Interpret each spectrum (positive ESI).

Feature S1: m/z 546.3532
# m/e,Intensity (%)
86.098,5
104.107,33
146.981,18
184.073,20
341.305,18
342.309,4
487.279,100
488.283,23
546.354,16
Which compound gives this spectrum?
C26H54NO7P, seen as [M+Na]+: LPC 18:0. Branching and the place of the chain on the backbone are not determined. Eluted at 464 s.
Peak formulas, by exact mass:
  546.354 = C26H54NNaO7P+ precursor
  487.279 = C23H45NaO7P+ (C3H9N lost)
  341.305 = C21H41O3+
  146.981 = C2H5NaO4P+
  104.107 = C5H14NO+

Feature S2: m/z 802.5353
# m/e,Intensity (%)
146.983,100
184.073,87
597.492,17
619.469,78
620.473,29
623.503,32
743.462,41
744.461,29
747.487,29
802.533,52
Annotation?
C44H78NNaO8P+; most likely C44H78NO8P as [M+Na]+. No structure assigned. Class: Glycerophospholipids. Eluted at 466 s.
Peak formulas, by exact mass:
  802.533 = C44H78NNaO8P+ precursor
  743.462 = C41H69NaO8P+ (C3H9N lost)
  146.983 = C2H5NaO4P+

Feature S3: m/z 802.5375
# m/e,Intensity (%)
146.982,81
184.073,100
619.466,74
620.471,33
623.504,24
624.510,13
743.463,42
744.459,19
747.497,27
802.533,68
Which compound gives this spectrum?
Composition C44H78NNaO8P+; not identified further. Eluted at 469 s.
Peak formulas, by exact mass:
  802.533 = C44H78NNaO8P+ precursor
  747.497 = C43H72O8P+ (CH6NNa lost)
  744.459 = C40H68NNaO8P+ (C4H10 lost)
  743.463 = C41H69NaO8P+ (C3H9N lost)
  624.510 = C35H72NNaO4P+
  623.504 = C41H67O4+
  146.982 = C2H5NaO4P+

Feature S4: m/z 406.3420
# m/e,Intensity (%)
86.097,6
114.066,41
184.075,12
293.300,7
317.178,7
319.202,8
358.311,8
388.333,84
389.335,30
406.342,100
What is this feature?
Composition C24H44N3O2+; not identified further. Eluted at 469 s.
Peak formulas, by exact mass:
  406.342 = C24H44N3O2+ precursor
  388.333 = C24H42N3O+ (H2O lost)
  114.066 = C4H8N3O+
  86.097 = C5H12N+

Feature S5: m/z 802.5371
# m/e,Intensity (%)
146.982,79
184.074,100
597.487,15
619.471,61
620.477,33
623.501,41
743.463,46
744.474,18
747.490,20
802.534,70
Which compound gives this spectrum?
Composition C44H78NNaO8P+; not identified further. Eluted at 478 s.
Peak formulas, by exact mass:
  802.534 = C44H78NNaO8P+ precursor
  743.463 = C41H69NaO8P+ (C3H9N lost)
  620.477 = C35H68NNaO4P+
  146.982 = C2H5NaO4P+

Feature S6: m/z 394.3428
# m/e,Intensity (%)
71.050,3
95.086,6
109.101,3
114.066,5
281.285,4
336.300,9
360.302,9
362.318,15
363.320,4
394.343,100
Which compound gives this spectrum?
Tentative composition C23H44N3O2+. Eluted at 483 s.
Peak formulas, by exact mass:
  394.343 = C23H44N3O2+ precursor
  362.318 = C22H40N3O+ (CH4O lost)
  360.302 = C22H38N3O+ (CH6O lost)
  336.300 = C20H38N3O+ (C3H6O lost)
  281.285 = C19H37O+
  114.066 = C4H8N3O+
  109.101 = C8H13+
  95.086 = C7H11+
  71.050 = C4H7O+

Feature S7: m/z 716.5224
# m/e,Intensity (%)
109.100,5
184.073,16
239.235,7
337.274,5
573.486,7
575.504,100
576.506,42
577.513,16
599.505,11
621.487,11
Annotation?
Composition C39H75NO8P+; not identified further. Eluted at 492 s.
Peak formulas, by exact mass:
  621.487 = C34H70O7P+ (C5H5NO lost)
  575.504 = C37H67O4+
  337.274 = C21H37O3+
  109.100 = C8H13+

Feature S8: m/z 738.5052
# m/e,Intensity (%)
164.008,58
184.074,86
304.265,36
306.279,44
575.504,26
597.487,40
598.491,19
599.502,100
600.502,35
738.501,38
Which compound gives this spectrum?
Composition C39H74NNaO8P+; not identified further. Eluted at 495 s.
Peak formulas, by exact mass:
  738.501 = C39H74NNaO8P+ precursor
  599.502 = C37H68NaO4+
  575.504 = C37H67O4+
  306.279 = C20H36NO+
  304.265 = C20H34NO+
  164.008 = C2H8NNaO4P+

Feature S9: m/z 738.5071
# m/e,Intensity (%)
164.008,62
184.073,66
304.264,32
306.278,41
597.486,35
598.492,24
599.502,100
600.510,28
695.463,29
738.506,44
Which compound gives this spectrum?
Composition C39H74NNaO8P+; not identified further. Eluted at 497 s.
Peak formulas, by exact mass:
  738.506 = C39H74NNaO8P+ precursor
  695.463 = C37H69NaO8P+ (C2H5N lost)
  599.502 = C37H68NaO4+
  598.492 = C37H67NaO4+•
  306.278 = C18H37NNaO+
  304.264 = C20H34NO+
  164.008 = C2H8NNaO4P+

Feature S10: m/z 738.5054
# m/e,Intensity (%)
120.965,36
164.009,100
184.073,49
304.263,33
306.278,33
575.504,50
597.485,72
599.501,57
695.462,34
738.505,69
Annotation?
Composition C39H74NNaO8P+; not identified further. Eluted at 503 s.
Peak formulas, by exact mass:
  738.505 = C39H74NNaO8P+ precursor
  695.462 = C37H69NaO8P+ (C2H5N lost)
  599.501 = C37H68NaO4+
  597.485 = C37H66NaO4+
  575.504 = C37H67O4+
  306.278 = C18H37NNaO+
  304.263 = C20H34NO+
  164.009 = C2H8NNaO4P+

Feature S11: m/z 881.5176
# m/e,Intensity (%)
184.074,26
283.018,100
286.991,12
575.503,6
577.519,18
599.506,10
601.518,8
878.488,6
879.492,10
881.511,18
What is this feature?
C45H79NaO13P+; most likely C45H79O13P as [M+Na]+. No structure assigned. Class: Glycerophospholipids. Eluted at 505 s.
Peak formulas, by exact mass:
  881.511 = C45H79NaO13P+ precursor
  599.506 = C39H67O4+
  283.018 = C6H13NaO9P+

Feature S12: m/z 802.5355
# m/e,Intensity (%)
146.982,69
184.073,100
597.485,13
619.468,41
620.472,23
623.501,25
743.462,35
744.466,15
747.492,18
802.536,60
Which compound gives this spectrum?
Composition C44H78NNaO8P+; not identified further. Eluted at 508 s.
Peak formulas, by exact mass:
  802.536 = C44H78NNaO8P+ precursor
  747.492 = C41H73NaO8P+ (C3H5N lost)
  743.462 = C41H69NaO8P+ (C3H9N lost)
  146.982 = C2H5NaO4P+

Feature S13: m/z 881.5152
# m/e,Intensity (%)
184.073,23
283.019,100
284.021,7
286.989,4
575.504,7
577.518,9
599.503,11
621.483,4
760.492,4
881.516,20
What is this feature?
C45H79NaO13P+; most likely C45H79O13P as [M+Na]+. No structure assigned. Eluted at 512 s.
Peak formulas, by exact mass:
  881.516 = C45H79NaO13P+ precursor
  575.504 = C37H67O4+
  283.019 = C6H13NaO9P+

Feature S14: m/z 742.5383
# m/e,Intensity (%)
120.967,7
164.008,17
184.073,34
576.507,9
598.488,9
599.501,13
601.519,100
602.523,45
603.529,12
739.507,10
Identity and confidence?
Composition C41H77NO8P+; not identified further. Eluted at 522 s.
Peak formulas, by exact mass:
  601.519 = C39H69O4+

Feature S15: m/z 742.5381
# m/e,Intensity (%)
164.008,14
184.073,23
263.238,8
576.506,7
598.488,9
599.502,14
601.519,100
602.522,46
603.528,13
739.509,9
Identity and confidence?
Composition C41H77NO8P+; not identified further. Eluted at 524 s.
Peak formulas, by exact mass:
  601.519 = C39H69O4+
  599.502 = C39H67O4+

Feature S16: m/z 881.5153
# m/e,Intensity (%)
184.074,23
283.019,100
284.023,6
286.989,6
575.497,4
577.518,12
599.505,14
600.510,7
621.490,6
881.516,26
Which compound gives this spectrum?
C45H79NaO13P+; most likely C45H79O13P as [M+Na]+. No structure assigned. Class: Glycerophospholipids. Eluted at 526 s.
Peak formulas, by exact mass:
  881.516 = C45H79NaO13P+ precursor
  621.490 = C41H65O4+
  599.505 = C39H67O4+
  283.019 = C6H13NaO9P+

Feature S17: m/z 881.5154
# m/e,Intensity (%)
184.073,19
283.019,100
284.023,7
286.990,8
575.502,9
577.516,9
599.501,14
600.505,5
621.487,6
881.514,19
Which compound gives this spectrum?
C45H79NaO13P+; most likely C45H79O13P as [M+Na]+. No structure assigned. Eluted at 527 s.
Peak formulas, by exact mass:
  881.514 = C45H79NaO13P+ precursor
  599.501 = C37H68NaO4+
  577.516 = C35H70NaO4+
  283.019 = C6H13NaO9P+

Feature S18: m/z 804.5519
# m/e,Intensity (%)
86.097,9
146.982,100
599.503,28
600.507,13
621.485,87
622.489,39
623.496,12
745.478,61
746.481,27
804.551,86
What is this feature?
Composition C44H80NNaO8P+; not identified further. Class: Glycerophospholipids. Eluted at 538 s.
Peak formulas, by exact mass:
  804.551 = C44H80NNaO8P+ precursor
  745.478 = C41H71NaO8P+ (C3H9N lost)
  146.982 = C2H5NaO4P+
  86.097 = C5H12N+

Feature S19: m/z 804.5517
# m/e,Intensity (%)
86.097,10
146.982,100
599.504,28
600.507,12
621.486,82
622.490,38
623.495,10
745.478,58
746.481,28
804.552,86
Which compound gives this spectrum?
Composition C44H80NNaO8P+; not identified further. Eluted at 540 s.
Peak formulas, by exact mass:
  804.552 = C44H80NNaO8P+ precursor
  745.478 = C41H71NaO8P+ (C3H9N lost)
  599.504 = C39H67O4+
  146.982 = C2H5NaO4P+
  86.097 = C5H12N+

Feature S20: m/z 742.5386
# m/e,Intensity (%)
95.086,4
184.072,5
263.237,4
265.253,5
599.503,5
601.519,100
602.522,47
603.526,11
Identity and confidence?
Composition C41H77NO8P+; not identified further. Eluted at 540 s.
Peak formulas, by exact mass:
  601.519 = C39H69O4+
  599.503 = C39H67O4+
  265.253 = C18H33O+
  263.237 = C18H31O+
  95.086 = C7H11+

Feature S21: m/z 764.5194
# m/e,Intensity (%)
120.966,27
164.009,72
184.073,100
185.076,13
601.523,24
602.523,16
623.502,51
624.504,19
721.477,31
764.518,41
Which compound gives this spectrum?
Composition C41H76NNaO8P+; not identified further. Class: Glycerophospholipids. Eluted at 543 s.
Peak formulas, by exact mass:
  764.518 = C41H76NNaO8P+ precursor
  721.477 = C39H71NaO8P+ (C2H5N lost)
  164.009 = C2H8NNaO4P+

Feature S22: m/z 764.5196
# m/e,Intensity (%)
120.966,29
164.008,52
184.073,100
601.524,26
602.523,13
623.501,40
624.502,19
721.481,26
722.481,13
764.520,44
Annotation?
Composition C41H76NNaO8P+; not identified further. Eluted at 544 s.
Peak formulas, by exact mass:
  764.520 = C41H76NNaO8P+ precursor
  623.501 = C39H68NaO4+
  164.008 = C2H8NNaO4P+

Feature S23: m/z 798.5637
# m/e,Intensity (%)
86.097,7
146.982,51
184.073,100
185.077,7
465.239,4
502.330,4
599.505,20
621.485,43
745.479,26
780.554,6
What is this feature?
[M+H]+ of PC 36:4;O, C44H80NO9P. Eluted at 555 s.
Peak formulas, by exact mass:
  780.554 = C44H79NO8P+ (H2O lost)
  621.485 = C34H70O7P+
  599.505 = C39H67O4+
  502.330 = C26H49NO6P+
  86.097 = C5H12N+

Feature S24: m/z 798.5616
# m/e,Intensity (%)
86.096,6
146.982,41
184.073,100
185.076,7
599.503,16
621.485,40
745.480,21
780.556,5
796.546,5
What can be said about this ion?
[M+H]+ of PC 36:4;O, C44H80NO9P. Eluted at 563 s.
Peak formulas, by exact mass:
  780.556 = C44H79NO8P+ (H2O lost)
  621.485 = C34H70O7P+
  599.503 = C39H67O4+
  86.096 = C5H12N+

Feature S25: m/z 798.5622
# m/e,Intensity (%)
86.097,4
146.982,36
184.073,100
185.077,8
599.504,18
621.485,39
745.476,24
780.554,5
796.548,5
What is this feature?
[M+H]+ of PC 36:4;O, C44H80NO9P. Eluted at 565 s.
Peak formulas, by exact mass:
  780.554 = C44H79NO8P+ (H2O lost)
  621.485 = C34H70O7P+
  599.504 = C39H67O4+
  86.097 = C5H12N+

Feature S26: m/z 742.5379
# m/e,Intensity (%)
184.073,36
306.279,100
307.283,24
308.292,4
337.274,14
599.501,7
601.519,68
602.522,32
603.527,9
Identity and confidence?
Composition C41H77NO8P+; not identified further. Eluted at 571 s.
Peak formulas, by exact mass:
  601.519 = C39H69O4+
  337.274 = C21H37O3+
  306.279 = C20H36NO+

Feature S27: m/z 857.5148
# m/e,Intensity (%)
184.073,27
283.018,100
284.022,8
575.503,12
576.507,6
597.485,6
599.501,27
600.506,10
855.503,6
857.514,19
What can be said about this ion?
C43H79NaO13P+; most likely C43H79O13P as [M+Na]+. No structure assigned. Class: Glycerophospholipids. Eluted at 575 s.
Peak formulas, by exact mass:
  857.514 = C43H79NaO13P+ precursor
  599.501 = C37H68NaO4+
  283.018 = C6H13NaO9P+

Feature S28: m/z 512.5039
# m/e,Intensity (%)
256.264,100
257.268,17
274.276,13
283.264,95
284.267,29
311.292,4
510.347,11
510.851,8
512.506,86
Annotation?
Composition C32H66NO3+; not identified further. Eluted at 581 s.
Peak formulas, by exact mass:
  512.506 = C32H66NO3+ precursor
  283.264 = C18H35O2+
  256.264 = C16H34NO+

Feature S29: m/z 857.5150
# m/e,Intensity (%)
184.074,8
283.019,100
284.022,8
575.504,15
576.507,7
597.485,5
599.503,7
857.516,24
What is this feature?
C43H79NaO13P+; most likely C43H79O13P as [M+Na]+. No structure assigned. Eluted at 584 s.
Peak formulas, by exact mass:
  857.516 = C43H79NaO13P+ precursor
  575.504 = C37H67O4+
  283.019 = C6H13NaO9P+

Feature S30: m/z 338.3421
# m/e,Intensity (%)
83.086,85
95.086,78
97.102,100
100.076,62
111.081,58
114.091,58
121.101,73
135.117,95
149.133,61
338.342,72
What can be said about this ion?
Composition C22H44NO+; not identified further. Class: Fatty Acyls. Eluted at 587 s.
Peak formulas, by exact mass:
  338.342 = C22H44NO+ precursor
  149.133 = C11H17+
  135.117 = C10H15+
  121.101 = C9H13+
  114.091 = C6H12NO+
  111.081 = C7H11O+
  100.076 = C5H10NO+
  97.102 = C7H13+
  95.086 = C7H11+
  83.086 = C6H11+

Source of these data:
Source given for the study: food metagenome
Acquired on: maXis
Study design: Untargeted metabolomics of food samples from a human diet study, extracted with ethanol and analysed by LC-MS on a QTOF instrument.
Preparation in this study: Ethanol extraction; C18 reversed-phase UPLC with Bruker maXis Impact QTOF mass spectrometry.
Method: C18 RP-UPLC, Bruker maXis Impact QTOF
Extract: ethanol
Material: food
Title: ONR - Human Diet - QTOF
Accession: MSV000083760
